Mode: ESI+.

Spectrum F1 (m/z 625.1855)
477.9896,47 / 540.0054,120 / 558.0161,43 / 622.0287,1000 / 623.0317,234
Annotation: No annotation. Observed at 2.5 min.

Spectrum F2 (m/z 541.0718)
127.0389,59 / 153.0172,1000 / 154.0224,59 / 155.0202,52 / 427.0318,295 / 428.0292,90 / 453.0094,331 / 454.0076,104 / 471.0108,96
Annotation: Not annotated. Observed at 3.5 min.

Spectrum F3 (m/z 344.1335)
107.0472,47 (C7H7O+) / 111.0442,48 (C6H7O2+) / 123.0442,57 (C7H7O2+) / 125.0248,57 / 127.0393,61 (C6H7O3+) / 136.0762,87 (C8H10NO+) / 147.0446,50 (C9H7O2+) / 148.0758,124 (C9H10NO+) / 153.0175,1000 (C7H5O4+) / 154.0219,108 / 161.0674,56 / 165.0521,68 / 178.0857,45 (C10H12NO2+) / 182.0793,109 (C9H12NO3+) / 280.1172,144 (C14H18NO5+ (loss of CH2O2 + H2O)) / 306.1178,68 (C12H20NO8+ (loss of C3H2)) / 308.1114,107 (C15H18NO6+ (loss of 2 H2O)) / 326.1216,82 (C15H20NO7+ (loss of H2O)) / 344.1320,42 (C15H22NO8+ (precursor))
Annotation: Ion formula probably C15H22NO8+. Estimated probability 0.77. Observed at 0.4 min.

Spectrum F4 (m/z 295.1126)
97.0283,140 (C5H5O2+) / 108.0436,173 (C6H6NO+) / 112.0385,121 (C5H6NO2+) / 116.0698,435 (C5H10NO2+) / 122.0591,241 (C7H8NO+) / 127.0383,121 (C6H7O3+) / 133.0596,113 (C4H9N2O3+) / 136.0390,95 (C7H6NO2+) / 138.0530,143 (C7H8NO2+) / 143.0558,111 / 148.0388,94 (C8H6NO2+) / 150.0543,242 (C8H8NO2+) / 152.0330,434 (C7H6NO3+) / 152.0706,126 (C8H10NO2+) / 154.0488,483 (C7H8NO3+) / 156.0641,104 (C7H10NO3+) / 161.0673,100 / 165.0646,154 (C8H9N2O2+) / 166.0490,255 (C8H8NO3+) / 167.0793,90 (C8H11N2O2+) / 172.0593,161 (C7H10NO4+) / 178.0487,120 (C9H8NO3+) / 182.0436,132 (C8H8NO4+) / 194.0438,686 (C9H8NO4+) / 195.0742,120 (C9H11N2O3+) / 196.0587,103 (C9H10NO4+ (loss of CH9NO4)) / 197.0915,105 (C9H13N2O3+ (loss of CH6O5)) / 200.0540,175 (C8H10NO5+ (loss of C2H9NO3)) / 211.0696,1000 (C9H11N2O4+ (loss of CH8O4)) / 212.0732,84 / 212.1272,83 / 213.0862,84 (C9H13N2O4+ (loss of CH6O4)) / 218.0653,117 (C8H12NO6+ (loss of C2H7NO2)) / 230.1377,277 / 258.1320,89 / 259.0909,331 (C10H15N2O6+ (loss of 2 H2O))
Annotation: Ion C10H19N2O8+, likely [M+H]+ of C10H18N2O8; structure open. Estimated probability 0.99. Observed at 0.3 min.
Ranked candidates for C10H18N2O8 [M+H]+: NC(=O)CC(NC(C=O)C(O)C(O)C(O)CO)C(=O)O (in silico): 0.15; Fructose-asparagine, NC(=O)CC(NCC(=O)C(O)C(O)C(O)CO)C(=O)O: 0.12; NC(=O)CC(NCC1(O)OCC(O)C(O)C1O)C(=O)O: 0.05; something else: 0.68

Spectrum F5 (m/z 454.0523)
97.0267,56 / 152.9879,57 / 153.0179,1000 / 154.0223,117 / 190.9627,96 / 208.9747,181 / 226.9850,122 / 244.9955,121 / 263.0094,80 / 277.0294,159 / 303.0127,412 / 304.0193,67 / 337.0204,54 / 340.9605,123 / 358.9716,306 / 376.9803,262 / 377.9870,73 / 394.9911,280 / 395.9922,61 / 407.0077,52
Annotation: No confident match or formula. Observed at 3.2 min.

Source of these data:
Source given for the study: food metagenome
Instrument: maXis
Sample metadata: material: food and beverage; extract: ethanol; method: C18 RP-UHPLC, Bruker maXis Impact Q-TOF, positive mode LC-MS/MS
Project: Global Foodomics dataset 3500
